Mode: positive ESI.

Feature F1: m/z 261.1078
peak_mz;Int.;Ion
108.045;1;C6H6NO+ (C4H11NO5 lost)
126.055;2;C6H8NO2+ (C4H9NO4 lost)
138.055;1;C7H8NO2+ (C3H9NO4 lost)
140.070;1;C7H10NO2+ (C3H7NO4 lost)
150.055;1;C8H8NO2+ (C2H9NO4 lost)
152.058;1;
152.070;1;
153.066;5;C7H9N2O2+ (C3H8O4 lost)
154.050;1;C7H8NO3+ (C3H9NO3 lost)
154.073;1;
166.050;1;C8H8NO3+ (C2H9NO3 lost)
167.081;4;C8H11N2O2+ (C2H6O4 lost)
168.065;1;C8H10NO3+ (C2H7NO3 lost)
170.045;1;C7H8NO4+ (C3H9NO2 lost)
197.056;1;C8H9N2O4+ (C2H8O2 lost)
198.063;1;
198.077;1;C9H12NO4+ (CH5NO2 lost)
199.071;1;
200.079;1;
202.094;15;
213.087;5;C9H13N2O4+ (CH4O2 lost)
215.102;1;C9H15N2O4+ (CH2O2 lost)
225.087;2;C10H13N2O4+ (2 H2O lost)
246.084;12;C9H14N2O6+•
261.108;100;C10H17N2O6+ (precursor)
Call: Likely formula C10H16N2O6 ([M+H]+, ion C10H17N2O6+). Likely class: Carboxylic acids and derivatives. RT 36 s.
Chance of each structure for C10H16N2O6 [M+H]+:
COC1=C(N)CC(O)(CO)C(O)C1=NCC(=O)O (in silico), p=12%
COC1=C(N)C(O)C(O)(CO)CC1=NCC(=O)O (in silico), p=7%
other, p=81%

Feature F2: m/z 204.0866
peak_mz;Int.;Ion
84.045;26;C4H6NO+ (C4H8O4 lost)
84.081;3;
85.029;6;
96.045;14;C5H6NO+ (C3H8O4 lost)
97.029;6;C5H5O2+ (C3H9NO3 lost)
98.061;12;C5H8NO+ (C3H6O4 lost)
109.029;4;C6H5O2+ (C2H9NO3 lost)
126.055;48;C6H8NO2+ (C2H6O3 lost)
127.039;3;C6H7O3+ (C2H7NO2 lost)
138.055;100;C7H8NO2+ (CH6O3 lost)
144.066;38;C6H10NO3+ (C2H4O2 lost)
145.050;5;
156.066;7;
168.065;11;C8H10NO3+ (2 H2O lost)
186.076;7;C8H12NO4+ (H2O lost)
204.086;9;C8H14NO5+ (precursor)
Call: Level 2: N-acetylglucosamine | C8H15NO6 | [M+H-H2O]+ | CC(O)=NC1C(O)OC(CO)C(O)C1O The spectrum does not separate it from N-Acetyl-D-Mannosamine (CC(=O)NC(C=O)C(O)C(O)C(O)CO). RT 38 s.

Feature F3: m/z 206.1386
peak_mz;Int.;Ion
75.045;17;C3H7O2+ (C6H13NO2 lost)
87.045;6;C4H7O2+ (C5H13NO2 lost)
89.024;3;C3H5O3+ (C6H15NO lost)
98.060;1;C5H8NO+ (C4H12O3 lost)
103.039;1;C4H7O3+ (C5H13NO lost)
104.107;2;C5H14NO+ (C4H6O3 lost)
114.055;1;
147.065;11;C6H11O4+ (C3H9N lost)
156.065;1;
174.112;1;C8H16NO3+ (CH4O lost)
206.139;100;C9H20NO4+ (precursor)
Call: The ion is C9H20NO4+. RT 56 s.

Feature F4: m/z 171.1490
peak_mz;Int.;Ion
86.097;4;C5H12N+ (C4H7NO lost)
100.113;100;C6H14N+ (C3H5NO lost)
111.044;3;
111.081;3;
128.144;4;
153.102;4;
171.149;40;C9H19N2O+ (precursor)
Call: Likely formula C9H18N2O ([M+H]+, ion C9H19N2O+). RT 29 s.

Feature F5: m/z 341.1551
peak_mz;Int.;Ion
84.045;27;C4H6NO+
85.029;5;C4H5O2+
96.045;6;C5H6NO+
98.060;5;C5H8NO+
126.055;24;C6H8NO2+
144.066;16;C6H10NO3+ (C6H15NO6 lost)
162.076;100;C6H12NO4+ (C6H13NO5 lost)
180.087;21;C6H14NO5+ (C6H11NO4 lost)
203.103;3;
218.984;7;
219.985;13;
220.981;14;
221.983;12;
242.951;4;
260.962;13;
306.118;6;
322.937;5;
323.145;4;
335.963;5;
Call: Likely formula C12H24N2O9 ([M+H]+, ion C12H25N2O9+). RT 32 s.

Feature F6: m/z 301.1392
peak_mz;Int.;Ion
80.948;1;
138.055;1;C7H8NO2+ (C6H13NO4 lost)
140.071;1;C7H10NO2+ (C6H11NO4 lost)
152.071;1;C8H10NO2+ (C5H11NO4 lost)
153.066;1;
163.050;1;C8H7N2O2+ (C5H14O4 lost)
164.920;3;
165.066;3;C8H9N2O2+ (C5H12O4 lost)
166.050;1;C8H8NO3+ (C5H13NO3 lost)
166.915;2;
167.082;1;C8H11N2O2+ (C5H10O4 lost)
168.066;1;C8H10NO3+ (C5H11NO3 lost)
193.097;1;C10H13N2O2+ (C3H8O4 lost)
194.105;1;
198.077;1;C9H12NO4+ (C4H9NO2 lost)
209.056;3;
213.087;17;C9H13N2O4+ (C4H8O2 lost)
216.086;1;C9H14NO5+ (C4H7NO lost)
226.072;1;C10H12NO5+ (C3H9NO lost)
227.103;1;
237.087;1;C11H13N2O4+ (C2H8O2 lost)
238.095;1;
239.066;1;C10H11N2O5+ (C3H10O lost)
242.126;6;C11H18N2O4+•
253.118;3;C12H17N2O4+ (CH4O2 lost)
257.077;12;C10H13N2O6+ (C3H8 lost)
286.116;9;C12H18N2O6+•
301.139;100;C13H21N2O6+ (precursor)
Call: Likely formula C13H20N2O6 ([M+H]+, ion C13H21N2O6+). Likely class: Carboxylic acids and derivatives. RT 49 s.

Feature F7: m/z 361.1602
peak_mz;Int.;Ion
80.947;3;
152.070;2;C8H10NO2+
156.954;1;
164.920;1;
180.066;1;
184.084;3;C8H12N2O3+•
213.087;2;C9H13N2O4+ (C6H12O4 lost)
223.108;2;C11H15N2O3+ (C4H10O5 lost)
233.092;1;C12H13N2O3+ (C3H12O5 lost)
237.087;2;
239.103;1;
244.105;4;C10H16N2O5+•
251.103;1;C12H15N2O4+ (C3H10O4 lost)
255.097;1;
268.105;6;C12H16N2O5+•
269.113;28;C12H17N2O5+ (C3H8O3 lost)
286.116;1;
287.124;2;C12H19N2O6+ (C3H6O2 lost)
293.113;2;C14H17N2O5+ (CH8O3 lost)
296.100;8;C13H16N2O6+•
297.108;2;C13H17N2O6+ (C2H8O2 lost)
299.123;2;C13H19N2O6+ (C2H6O2 lost)
315.119;2;C13H19N2O7+ (C2H6O lost)
316.127;1;
328.126;11;C14H20N2O7+•
331.150;2;C14H23N2O7+ (CH2O lost)
346.137;6;C14H22N2O8+•
361.161;100;C15H25N2O8+ (precursor)
Call: Likely formula C15H24N2O8 ([M+H]+, ion C15H25N2O8+). Likely class: Carboxylic acids and derivatives. RT 46 s.

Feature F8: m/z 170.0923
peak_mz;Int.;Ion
80.058;4;
81.071;5;C6H9+ (CH3N3O2 lost)
82.066;9;C5H8N+ (C2H4N2O2 lost)
82.074;9;
83.049;6;C5H7O+ (C2H5N3O lost)
83.061;6;C4H7N2+ (C3H5NO2 lost)
99.045;54;C5H7O2+ (C2H5N3 lost)
101.026;10;
109.065;7;
110.072;100;C5H8N3+ (C2H4O2 lost)
110.105;5;
111.081;5;
117.055;50;
119.036;7;
124.007;9;
124.076;12;
124.083;13;
124.120;5;
125.060;4;
128.019;9;
128.071;12;C6H10NO2+ (CH2N2 lost)
129.020;48;
142.036;4;
147.031;12;
152.070;15;
155.058;4;
155.078;10;
170.091;20;C7H12N3O2+ (precursor)
Call: Likely formula C7H11N3O2 ([M+H]+, ion C7H12N3O2+). RT 35 s.

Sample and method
Source given for the study: environmental samples
MS platform: Q Exactive
Material: seawater dissolved organic matter
Extract: PPL solid-phase extraction
Method: positive mode
Project: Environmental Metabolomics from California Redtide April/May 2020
